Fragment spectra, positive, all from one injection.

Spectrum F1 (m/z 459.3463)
pic 55.0543 / 15 <C4H7+>, pic 69.0699 / 22 <C5H9+>, pic 81.0697 / 15 <C6H9+>, pic 95.0853 / 13 <C7H11+>, pic 109.1009 / 10 <C8H13+>, pic 149.0959 / 18 <C10H13O+>, pic 165.0908 / 100 <C10H13O2+>, pic 203.1067 / 11 <C13H15O2+>, pic 205.1220 / 15 <C13H17O2+>, pic 441.3346 / 19 <C29H45O3+ (H2O lost)>
Annotation: C29H47O4+; most likely C29H46O4 as [M+H]+. No structure assigned. Likely class: Prenol lipids. RT = 532 s.
Structure candidates for C29H46O4 [M+H]+, most likely first: CC(=CCCC(C)CCCC(C)CCCC1(C)CCc2c(C)c(O)c(C)c(C)c2O1)C(=O)O (in silico): 14% | Cc1c(C)c2c(c(C=O)c1O)CCC(C)(C(=O)CCC(C)CCCC(C)CCCC(C)C)O2: 10% | other: 76%

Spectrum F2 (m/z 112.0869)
pic 54.0341 / 3 <C3H4N+ (C2H6N2 lost)>, pic 56.0497 / 5 <C3H6N+ (C2H4N2 lost)>, pic 68.0494 / 3 <C4H6N+ (CH4N2 lost)>, pic 70.0651 / 17 <C4H8N+ (CH2N2 lost)>, pic 71.0603 / 16 <C3H7N2+ (C2H3N lost)>, pic 83.0603 / 7 <C4H7N2+ (CH3N lost)>, pic 85.0759 / 8 <C4H9N2+ (HCN lost)>, pic 95.0241 / 2, pic 95.0603 / 9 <C5H7N2+ (NH3 lost)>, pic 112.0869 / 100 <C5H10N3+ (precursor)>
Annotation: Composition C5H10N3+; not identified further. RT = 533 s

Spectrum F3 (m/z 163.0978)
pic 54.0341 / 91 <C3H4N+>, pic 81.0446 / 74 <C4H5N2+ (C4H6N2 lost)>, pic 82.0524 / 66, pic 95.0602 / 11 <C5H7N2+ (C3H4N2 lost)>, pic 97.0758 / 5 <C5H9N2+ (C3H2N2 lost)>, pic 122.0712 / 100 <C6H8N3+ (C2H3N lost)>, pic 123.0790 / 39 <C6H9N3+•>, pic 136.0868 / 16 <C7H10N3+ (HCN lost)>, pic 140.0817 / 11, pic 163.0977 / 53 <C8H11N4+ (precursor)>
Annotation: Composition C8H11N4+; not identified further. RT = 527 s

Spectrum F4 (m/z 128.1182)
pic 58.0653 / 11 <C3H8N+ (C3H6N2 lost)>, pic 69.0698 / 10 <C5H9+ (CH5N3 lost)>, pic 70.0651 / 62 <C4H8N+ (C2H6N2 lost)>, pic 82.0650 / 75 <C5H8N+ (CH6N2 lost)>, pic 85.0760 / 33 <C4H9N2+ (C2H5N lost)>, pic 86.0598 / 19, pic 94.0674 / 6, pic 100.0755 / 28, pic 111.0914 / 100 <C6H11N2+ (NH3 lost)>, pic 128.1182 / 21 <C6H14N3+ (precursor)>
Annotation: C6H14N3+; most likely C6H13N3 as [M+H]+. No structure assigned. RT = 533 s.
Structure candidates for C6H13N3 [M+H]+, most likely first: 2-(2-methyl-4,5-dihydroimidazol-1-yl)ethanamine, CC1=NCCN1CCN: 23% | (2-methyl-1,4,5,6-tetrahydropyrimidin-6-yl)methanamine, CC1=NCCC(CN)N1: 6% | 2,6-dimethyl-1,4,5,6-tetrahydropyrimidin-4-amine, CC1=NC(N)CC(C)N1: 4% | other: 67%

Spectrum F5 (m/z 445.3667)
pic 55.0544 / 16 <C4H7+>, pic 69.0698 / 31 <C5H9+>, pic 83.0854 / 15 <C6H11+>, pic 149.0959 / 13 <C10H13O+>, pic 151.0752 / 31 <C9H11O2+>, pic 165.0908 / 100 <C10H13O2+>, pic 177.0907 / 19 <C11H13O2+>, pic 191.1064 / 19 <C12H15O2+>, pic 205.1220 / 19 <C13H17O2+>, pic 427.3600 / 19
Annotation: Composition C29H49O3+; not identified further. Likely class: Prenol lipids. RT = 533 s

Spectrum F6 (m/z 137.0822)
pic 55.0293 / 43 <C2H3N2+ (C4H6N2 lost)>, pic 59.0605 / 11 <C2H7N2+ (C4H2N2 lost)>, pic 69.0447 / 27 <C3H5N2+ (C3H4N2 lost)>, pic 79.0290 / 18 <C4H3N2+ (C2H6N2 lost)>, pic 83.0602 / 14 <C4H7N2+ (C2H2N2 lost)>, pic 95.0602 / 14 <C5H7N2+ (CH2N2 lost)>, pic 96.0555 / 100 <C4H6N3+ (C2H3N lost)>, pic 97.0634 / 22, pic 110.0714 / 31 <C5H8N3+ (HCN lost)>, pic 137.0816 / 85 <C6H9N4+ (precursor)>
Annotation: Composition C6H9N4+; not identified further. RT = 530 s

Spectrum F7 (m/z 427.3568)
pic 55.0544 / 11 <C4H7+>, pic 69.0699 / 34 <C5H9+>, pic 81.0699 / 8 <C6H9+>, pic 83.0854 / 13 <C6H11+>, pic 137.0961 / 7 <C9H13O+>, pic 149.0959 / 10 <C10H13O+>, pic 165.0909 / 100 <C10H13O2+>, pic 191.1062 / 8 <C12H15O2+>, pic 205.1222 / 10 <C13H17O2+>, pic 427.3560 / 15 <C29H47O2+ (precursor)>
Annotation: Composition C29H47O2+; not identified further. RT = 532 s

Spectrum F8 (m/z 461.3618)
pic 69.0698 / 15 <C5H9+>, pic 81.0698 / 26 <C6H9+>, pic 95.0854 / 20 <C7H11+>, pic 109.1011 / 12 <C8H13+>, pic 137.0959 / 10 <C9H13O+>, pic 149.0960 / 14 <C10H13O+>, pic 165.0908 / 100 <C10H13O2+>, pic 179.0699 / 12 <C10H11O3+>, pic 425.3403 / 11 <C29H45O2+ (2 H2O lost)>, pic 443.3538 / 22
Annotation: Composition C29H49O4+; not identified further. RT = 526 s

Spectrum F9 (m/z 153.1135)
pic 70.0651 / 30 <C4H8N+ (C3H5N3 lost)>, pic 71.0603 / 11 <C3H7N2+ (C4H6N2 lost)>, pic 85.0759 / 17 <C4H9N2+ (C3H4N2 lost)>, pic 95.0603 / 24 <C5H7N2+ (C2H6N2 lost)>, pic 110.0713 / 29 <C5H8N3+ (C2H5N lost)>, pic 111.0793 / 17, pic 111.0914 / 26 <C6H11N2+ (CH2N2 lost)>, pic 112.0868 / 100 <C5H10N3+ (C2H3N lost)>, pic 136.0869 / 22 <C7H10N3+ (NH3 lost)>, pic 153.1133 / 81 <C7H13N4+ (precursor)>
Annotation: Composition C7H13N4+; not identified further. RT = 533 s

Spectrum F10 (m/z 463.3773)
pic 55.0544 / 10 <C4H7+>, pic 69.0699 / 24 <C5H9+>, pic 81.0698 / 9 <C6H9+>, pic 83.0854 / 11 <C6H11+>, pic 137.0959 / 9 <C9H13O+>, pic 149.0960 / 8 <C10H13O+>, pic 165.0908 / 100 <C10H13O2+>, pic 205.1219 / 10 <C13H17O2+>, pic 427.3556 / 36 <C29H47O2+ (2 H2O lost)>, pic 445.3630 / 10
Annotation: Composition C29H51O4+; not identified further. RT = 522 s

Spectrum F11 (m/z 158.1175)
pic 56.0497 / 48 <C3H6N+>, pic 69.0698 / 16 <C5H9+ (C3H7NO2 lost)>, pic 70.0651 / 9 <C4H8N+ (C4H8O2 lost)>, pic 83.0854 / 2, pic 86.0963 / 40 <C5H12N+ (C3H4O2 lost)>, pic 87.0552 / 4, pic 102.0549 / 27 <C4H8NO2+ (C4H8 lost)>, pic 112.1119 / 100 <C7H14N+ (CH2O2 lost)>, pic 130.1225 / 7 <C7H16NO+ (CO lost)>, pic 158.1173 / 17 <C8H16NO2+ (precursor)>
Annotation: C8H16NO2+; most likely C8H15NO2 as [M+H]+. No structure assigned. RT = 524 s.
Structure candidates for C8H15NO2 [M+H]+, most likely first: 2-(ethenylamino)-4-methylpentanoic acid, C=CNC(CC(C)C)C(=O)O: 13% | 2-methyl-4-(2-methylpropyl)-1,3-oxazolidin-5-one, CC(C)CC1NC(C)OC1=O: 4% | other: 83%

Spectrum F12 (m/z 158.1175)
pic 56.0497 / 47 <C3H6N+>, pic 69.0699 / 19 <C5H9+ (C3H7NO2 lost)>, pic 70.0651 / 9 <C4H8N+ (C4H8O2 lost)>, pic 83.0854 / 2, pic 86.0963 / 39 <C5H12N+ (C3H4O2 lost)>, pic 87.0551 / 4, pic 102.0549 / 27 <C4H8NO2+ (C4H8 lost)>, pic 112.1120 / 100 <C7H14N+ (CH2O2 lost)>, pic 130.1227 / 7 <C7H16NO+ (CO lost)>, pic 158.1173 / 17 <C8H16NO2+ (precursor)>
Annotation: C8H16NO2+; most likely C8H15NO2 as [M+H]+. No structure assigned. RT = 528 s.
Structure candidates for C8H15NO2 [M+H]+, most likely first: 2-(ethenylamino)-4-methylpentanoic acid, C=CNC(CC(C)C)C(=O)O: 13% | 2-methyl-4-(2-methylpropyl)-1,3-oxazolidin-5-one, CC(C)CC1NC(C)OC1=O: 4% | other: 83%

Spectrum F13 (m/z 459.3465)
pic 69.0698 / 14 <C5H9+>, pic 81.0698 / 13 <C6H9+>, pic 95.0855 / 11 <C7H11+>, pic 137.0959 / 10 <C9H13O+>, pic 149.0959 / 16 <C10H13O+>, pic 165.0908 / 100 <C10H13O2+>, pic 177.0907 / 9 <C11H13O2+>, pic 205.1220 / 10 <C13H17O2+>, pic 441.3350 / 25 <C29H45O3+ (H2O lost)>, pic 459.3465 / 12 <C29H47O4+ (precursor)>
Annotation: Composition C29H47O4+; not identified further. RT = 522 s

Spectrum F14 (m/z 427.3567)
pic 55.0544 / 9 <C4H7+>, pic 57.0701 / 7 <C4H9+>, pic 69.0699 / 31 <C5H9+>, pic 81.0698 / 7 <C6H9+>, pic 83.0854 / 11 <C6H11+>, pic 137.0959 / 7 <C9H13O+>, pic 149.0960 / 9 <C10H13O+>, pic 165.0908 / 100 <C10H13O2+>, pic 205.1223 / 11 <C13H17O2+>, pic 427.3553 / 15 <C29H47O2+ (precursor)>
Annotation: Composition C29H47O2+; not identified further. Likely class: Prenol lipids. RT = 525 s

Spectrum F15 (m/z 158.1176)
pic 55.0545 / 2, pic 56.0497 / 45 <C3H6N+>, pic 69.0698 / 17 <C5H9+ (C3H7NO2 lost)>, pic 70.0651 / 10 <C4H8N+ (C4H8O2 lost)>, pic 83.0854 / 3, pic 86.0963 / 42 <C5H12N+ (C3H4O2 lost)>, pic 102.0549 / 26 <C4H8NO2+ (C4H8 lost)>, pic 112.1120 / 100 <C7H14N+ (CH2O2 lost)>, pic 130.1226 / 7 <C7H16NO+ (CO lost)>, pic 158.1173 / 16 <C8H16NO2+ (precursor)>
Annotation: C8H16NO2+; most likely C8H15NO2 as [M+H]+. No structure assigned. Likely class: Carboxylic acids and derivatives. RT = 532 s.
Structure candidates for C8H15NO2 [M+H]+, most likely first: 2-(ethenylamino)-4-methylpentanoic acid, C=CNC(CC(C)C)C(=O)O: 13% | 2-methyl-4-(2-methylpropyl)-1,3-oxazolidin-5-one, CC(C)CC1NC(C)OC1=O: 4% | other: 83%

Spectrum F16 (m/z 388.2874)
pic 56.0497 / 46 <C3H6N+>, pic 57.0700 / 13 <C4H9+>, pic 61.0107 / 22 <C2H5S+>, pic 71.0855 / 7 <C5H11+>, pic 95.0853 / 6 <C7H11+>, pic 102.0547 / 9 <C4H8NO2+>, pic 104.0527 / 91 <C4H10NS+>, pic 133.0316 / 42 <C5H9O2S+>, pic 150.0581 / 100 <C5H12NO2S+>, pic 340.2838 / 13 <C20H38NO3+ (CH4S lost)>
Annotation: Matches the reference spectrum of Met-C16:0. Formula C21H41NO3S, ion [M+H]+, structure CCCCCCCCCCCCCCCC(=O)NC(CCSC)C(=O)O. Chain, branch and double-bond positions are not determined. RT = 520 s

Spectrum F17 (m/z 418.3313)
pic 67.0542 / 13 <C5H7+>, pic 79.0540 / 11 <C6H7+>, pic 81.0699 / 13 <C6H9+>, pic 86.0963 / 100 <C5H12N+>, pic 91.0541 / 14 <C7H7+>, pic 105.0699 / 14 <C8H9+>, pic 119.0855 / 13 <C9H11+>, pic 132.1018 / 45 <C6H14NO2+>, pic 287.2363 / 11 <C20H31O+>, pic 418.3310 / 12 <C26H44NO3+ (precursor)>
Annotation: C26H44NO3+; most likely C26H43NO3 as [M+H]+. No structure assigned. RT = 522 s

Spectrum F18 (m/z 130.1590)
pic 57.0700 / 7 <C4H9+ (C4H11N lost)>, pic 59.0605 / 4, pic 72.0807 / 15 <C4H10N+ (C4H10 lost)>, pic 74.0235 / 6, pic 74.0963 / 9 <C4H12N+ (C4H8 lost)>, pic 84.0807 / 7, pic 85.0758 / 7, pic 87.0039 / 19, pic 88.1119 / 43 <C5H14N+ (C3H6 lost)>, pic 130.1589 / 100 <C8H20N+ (precursor)>
Annotation: Composition C8H20N+; not identified further. Likely class: Organonitrogen compounds. RT = 523 s

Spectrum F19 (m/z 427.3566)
pic 55.0544 / 9 <C4H7+>, pic 57.0700 / 7 <C4H9+>, pic 69.0698 / 34 <C5H9+>, pic 81.0697 / 8 <C6H9+>, pic 83.0854 / 13 <C6H11+>, pic 137.0960 / 7 <C9H13O+>, pic 149.0959 / 10 <C10H13O+>, pic 165.0908 / 100 <C10H13O2+>, pic 205.1220 / 11 <C13H17O2+>, pic 427.3562 / 17 <C29H47O2+ (precursor)>
Annotation: Composition C29H47O2+; not identified further. RT = 521 s

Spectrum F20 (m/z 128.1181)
pic 58.0653 / 3, pic 59.0605 / 7 <C2H7N2+ (C4H7N lost)>, pic 70.0651 / 63 <C4H8N+ (C2H6N2 lost)>, pic 82.0650 / 5 <C5H8N+ (CH6N2 lost)>, pic 85.0759 / 27 <C4H9N2+ (C2H5N lost)>, pic 86.0599 / 3, pic 111.0916 / 100 <C6H11N2+ (NH3 lost)>, pic 128.1180 / 14 <C6H14N3+ (precursor)>
Annotation: C6H14N3+; most likely C6H13N3 as [M+H]+. No structure assigned. RT = 524 s.
Structure candidates for C6H13N3 [M+H]+, most likely first: 2-(2-methyl-4,5-dihydroimidazol-1-yl)ethanamine, CC1=NCCN1CCN: 23% | (2-methyl-1,4,5,6-tetrahydropyrimidin-6-yl)methanamine, CC1=NCCC(CN)N1: 6% | 2,6-dimethyl-1,4,5,6-tetrahydropyrimidin-4-amine, CC1=NC(N)CC(C)N1: 4% | other: 67%

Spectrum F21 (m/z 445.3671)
pic 55.0544 / 12 <C4H7+>, pic 57.0700 / 8 <C4H9+>, pic 69.0698 / 29 <C5H9+>, pic 81.0697 / 9 <C6H9+>, pic 83.0854 / 15 <C6H11+>, pic 149.0959 / 19 <C10H13O+>, pic 163.1114 / 8 <C11H15O+>, pic 165.0908 / 100 <C10H13O2+>, pic 205.1221 / 14 <C13H17O2+>, pic 427.3560 / 31 <C29H47O2+ (H2O lost)>
Annotation: Composition C29H49O3+; not identified further. RT = 520 s

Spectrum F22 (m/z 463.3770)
pic 55.0545 / 9 <C4H7+>, pic 69.0698 / 27 <C5H9+>, pic 81.0698 / 9 <C6H9+>, pic 83.0854 / 13 <C6H11+>, pic 95.0854 / 7 <C7H11+>, pic 149.0962 / 8 <C10H13O+>, pic 165.0908 / 100 <C10H13O2+>, pic 205.1221 / 10 <C13H17O2+>, pic 427.3561 / 32 <C29H47O2+ (2 H2O lost)>, pic 445.3644 / 9
Annotation: Composition C29H51O4+; not identified further. Likely class: Prenol lipids. RT = 527 s

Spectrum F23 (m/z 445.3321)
pic 55.0544 / 16 <C4H7+>, pic 69.0698 / 29 <C5H9+>, pic 83.0854 / 15 <C6H11+>, pic 149.0959 / 26 <C10H13O+>, pic 151.0752 / 23 <C9H11O2+>, pic 165.0908 / 100 <C10H13O2+>, pic 177.0909 / 15 <C11H13O2+>, pic 191.1064 / 16 <C12H15O2+>, pic 205.1221 / 18 <C13H17O2+>, pic 427.3587 / 23
Annotation: Composition C28H45O4+; not identified further. RT = 527 s

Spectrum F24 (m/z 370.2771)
pic 55.0545 / 13 <C4H7+>, pic 67.0542 / 19 <C5H7+>, pic 69.0698 / 14 <C5H9+>, pic 76.0215 / 11 <C2H6NS+>, pic 81.0698 / 22 <C6H9+>, pic 83.0855 / 9 <C6H11+>, pic 95.0854 / 19 <C7H11+>, pic 109.1011 / 9 <C8H13+>, pic 266.2839 / 10 <C18H36N+>, pic 370.2764 / 100 <C21H40NO2S+ (precursor)>
Annotation: Tentative composition C21H40NO2S+. RT = 522 s.
Structure candidates for C21H39NO2S [M+H]+, most likely first: CCCCCCCCC=CCCCCCCCC1NC(C(=O)O)CS1 (in silico): 16% | other: 84%

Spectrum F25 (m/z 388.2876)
pic 56.0497 / 34 <C3H6N+>, pic 57.0701 / 8 <C4H9+>, pic 61.0108 / 14 <C2H5S+>, pic 71.0855 / 5 <C5H11+>, pic 95.0855 / 4 <C7H11+>, pic 102.0547 / 5 <C4H8NO2+>, pic 104.0527 / 70 <C4H10NS+>, pic 133.0317 / 32 <C5H9O2S+>, pic 150.0582 / 100 <C5H12NO2S+>, pic 340.2837 / 11 <C20H38NO3+ (CH4S lost)>
Annotation: [M+H]+ of Met-C16:0 (C21H41NO3S); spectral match. CCCCCCCCCCCCCCCC(=O)NC(CCSC)C(=O)O Chain isomers are possible. RT = 529 s

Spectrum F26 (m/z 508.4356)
pic 55.0544 / 5 <C4H7+>, pic 57.0701 / 5 <C4H9+>, pic 69.0699 / 18 <C5H9+>, pic 81.0699 / 7 <C6H9+>, pic 83.0853 / 8 <C6H11+>, pic 149.0960 / 5 <C10H13O+>, pic 165.0908 / 73 <C10H13O2+>, pic 203.1068 / 4 <C13H15O2+>, pic 205.1222 / 9 <C13H17O2+>, pic 427.3560 / 100 <C29H47O2+ (C2H11NO2 lost)>
Annotation: Composition C31H58NO4+; not identified further. RT = 522 s

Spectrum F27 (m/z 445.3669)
pic 55.0544 / 13 <C4H7+>, pic 69.0698 / 28 <C5H9+>, pic 81.0697 / 13 <C6H9+>, pic 83.0854 / 13 <C6H11+>, pic 149.0958 / 16 <C10H13O+>, pic 151.0751 / 15 <C9H11O2+>, pic 165.0908 / 100 <C10H13O2+>, pic 191.1063 / 13 <C12H15O2+>, pic 205.1221 / 15 <C13H17O2+>, pic 427.3577 / 23 <C29H47O2+ (H2O lost)>
Annotation: Composition C29H49O3+; not identified further. RT = 523 s

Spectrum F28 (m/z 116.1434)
pic 57.0700 / 1, pic 58.0652 / 1, pic 70.0651 / 17, pic 72.0807 / 3 <C4H10N+ (C3H8 lost)>, pic 74.0963 / 42 <C4H12N+ (C3H6 lost)>, pic 98.0964 / 1, pic 100.1122 / 1, pic 116.1433 / 100 <C7H18N+ (precursor)>
Annotation: C7H18N+; most likely C7H17N as [M+H]+. No structure assigned. RT = 525 s.
Structure candidates for C7H17N [M+H]+, most likely first: N,N-diethylpropan-2-amine, CCN(CC)C(C)C: 10% | CCCN(CC)CC: 6% | other: 84%

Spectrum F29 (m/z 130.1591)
pic 57.0700 / 7 <C4H9+ (C4H11N lost)>, pic 72.0808 / 4 <C4H10N+ (C4H10 lost)>, pic 74.0236 / 5, pic 74.0963 / 8 <C4H12N+ (C4H8 lost)>, pic 84.0807 / 4, pic 86.0963 / 2 <C5H12N+ (C3H8 lost)>, pic 87.0040 / 14, pic 88.1120 / 45 <C5H14N+ (C3H6 lost)>, pic 113.9639 / 2, pic 130.1590 / 100 <C8H20N+ (precursor)>
Annotation: Composition C8H20N+; not identified further. RT = 532 s

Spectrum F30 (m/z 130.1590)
pic 57.0700 / 9 <C4H9+ (C4H11N lost)>, pic 59.0605 / 9, pic 72.0807 / 32 <C4H10N+ (C4H10 lost)>, pic 74.0235 / 9, pic 74.0963 / 10 <C4H12N+ (C4H8 lost)>, pic 85.0759 / 15, pic 87.0040 / 15, pic 88.1120 / 50 <C5H14N+ (C3H6 lost)>, pic 113.0708 / 12, pic 130.1589 / 100 <C8H20N+ (precursor)>
Annotation: Composition C8H20N+; not identified further. RT = 528 s

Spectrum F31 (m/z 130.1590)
pic 57.0700 / 8 <C4H9+ (C4H11N lost)>, pic 59.0606 / 8, pic 72.0807 / 37 <C4H10N+ (C4H10 lost)>, pic 74.0236 / 8, pic 74.0963 / 9 <C4H12N+ (C4H8 lost)>, pic 85.0760 / 14, pic 87.0039 / 24, pic 88.1119 / 49 <C5H14N+ (C3H6 lost)>, pic 113.0709 / 12, pic 130.1589 / 100 <C8H20N+ (precursor)>
Annotation: Composition C8H20N+; not identified further. RT = 519 s

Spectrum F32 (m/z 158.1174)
pic 56.0497 / 46 <C3H6N+>, pic 69.0699 / 18 <C5H9+ (C3H7NO2 lost)>, pic 70.0650 / 10 <C4H8N+ (C4H8O2 lost)>, pic 83.0853 / 4 <C6H11+ (C2H5NO2 lost)>, pic 86.0963 / 41 <C5H12N+ (C3H4O2 lost)>, pic 87.0553 / 3, pic 102.0548 / 25 <C4H8NO2+ (C4H8 lost)>, pic 112.1119 / 100 <C7H14N+ (CH2O2 lost)>, pic 130.1226 / 8 <C7H16NO+ (CO lost)>, pic 158.1175 / 17 <C8H16NO2+ (precursor)>
Annotation: C8H16NO2+; most likely C8H15NO2 as [M+H]+. No structure assigned. RT = 520 s.
Structure candidates for C8H15NO2 [M+H]+, most likely first: 2-(ethenylamino)-4-methylpentanoic acid, C=CNC(CC(C)C)C(=O)O: 13% | 2-methyl-4-(2-methylpropyl)-1,3-oxazolidin-5-one, CC(C)CC1NC(C)OC1=O: 4% | other: 83%

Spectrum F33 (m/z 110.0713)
pic 54.0340 / 1 <C3H4N+ (C2H4N2 lost)>, pic 68.0495 / 8 <C4H6N+ (CH2N2 lost)>, pic 69.0447 / 23 <C3H5N2+ (C2H3N lost)>, pic 70.0651 / 1 <C4H8N+ (CN2 lost)>, pic 77.9987 / 3, pic 81.0447 / 2 <C4H5N2+ (CH3N lost)>, pic 83.0603 / 6 <C4H7N2+ (HCN lost)>, pic 87.0040 / 14, pic 93.0446 / 6 <C5H5N2+ (NH3 lost)>, pic 110.0712 / 100 <C5H8N3+ (precursor)>
Annotation: Composition C5H8N3+; not identified further. RT = 531 s

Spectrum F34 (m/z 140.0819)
pic 56.0497 / 6 <C3H6N+ (C3H4N2O lost)>, pic 57.0449 / 6 <C2H5N2+ (C4H5NO lost)>, pic 58.0289 / 24 <C2H4NO+ (C4H6N2 lost)>, pic 58.0653 / 11 <C3H8N+ (C3H2N2O lost)>, pic 71.0604 / 9 <C3H7N2+ (C3H3NO lost)>, pic 81.0448 / 5 <C4H5N2+ (C2H5NO lost)>, pic 98.0712 / 100 <C4H8N3+ (C2H2O lost)>, pic 99.0552 / 18 <C4H7N2O+ (C2H3N lost)>, pic 122.0712 / 39 <C6H8N3+ (H2O lost)>, pic 140.0817 / 32 <C6H10N3O+ (precursor)>
Annotation: C6H10N3O+; most likely C6H9N3O as [M+H]+. No structure assigned. RT = 530 s

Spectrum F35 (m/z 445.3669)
pic 55.0545 / 11 <C4H7+>, pic 69.0699 / 30 <C5H9+>, pic 81.0698 / 8 <C6H9+>, pic 83.0854 / 13 <C6H11+>, pic 149.0960 / 11 <C10H13O+>, pic 165.0909 / 100 <C10H13O2+>, pic 177.0908 / 9 <C11H13O2+>, pic 191.1065 / 10 <C12H15O2+>, pic 205.1221 / 15 <C13H17O2+>, pic 427.3569 / 26 <C29H47O2+ (H2O lost)>
Annotation: Composition C29H49O3+; not identified further. RT = 530 s

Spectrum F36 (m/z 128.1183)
pic 58.0653 / 3, pic 59.0605 / 9 <C2H7N2+ (C4H7N lost)>, pic 68.0494 / 2, pic 70.0651 / 84 <C4H8N+ (C2H6N2 lost)>, pic 82.0649 / 4, pic 85.0759 / 29 <C4H9N2+ (C2H5N lost)>, pic 86.0602 / 3, pic 111.0916 / 100 <C6H11N2+ (NH3 lost)>, pic 128.1181 / 11 <C6H14N3+ (precursor)>
Annotation: C6H14N3+; most likely C6H13N3 as [M+H]+. No structure assigned. RT = 529 s.
Structure candidates for C6H13N3 [M+H]+, most likely first: 2-(2-methyl-4,5-dihydroimidazol-1-yl)ethanamine, CC1=NCCN1CCN: 23% | (2-methyl-1,4,5,6-tetrahydropyrimidin-6-yl)methanamine, CC1=NCCC(CN)N1: 6% | 2,6-dimethyl-1,4,5,6-tetrahydropyrimidin-4-amine, CC1=NC(N)CC(C)N1: 4% | other: 67%

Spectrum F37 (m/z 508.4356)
pic 55.0545 / 7 <C4H7+>, pic 69.0699 / 26 <C5H9+>, pic 81.0697 / 8 <C6H9+>, pic 83.0853 / 10 <C6H11+>, pic 95.0854 / 6 <C7H11+>, pic 149.0962 / 7 <C10H13O+>, pic 165.0909 / 86 <C10H13O2+>, pic 191.1064 / 7 <C12H15O2+>, pic 205.1216 / 16 <C13H17O2+>, pic 427.3565 / 100 <C29H47O2+ (C2H11NO2 lost)>
Annotation: Composition C31H58NO4+; not identified further. RT = 533 s

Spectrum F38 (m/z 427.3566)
pic 55.0544 / 10 <C4H7+>, pic 69.0698 / 32 <C5H9+>, pic 81.0698 / 8 <C6H9+>, pic 83.0854 / 11 <C6H11+>, pic 95.0854 / 7 <C7H11+>, pic 137.0960 / 8 <C9H13O+>, pic 149.0960 / 9 <C10H13O+>, pic 165.0908 / 100 <C10H13O2+>, pic 205.1221 / 11 <C13H17O2+>, pic 427.3560 / 15 <C29H47O2+ (precursor)>
Annotation: Composition C29H47O2+; not identified further. RT = 528 s

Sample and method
Source: Mus musculus
Mass spectrometer: Q Exactive
Dataset: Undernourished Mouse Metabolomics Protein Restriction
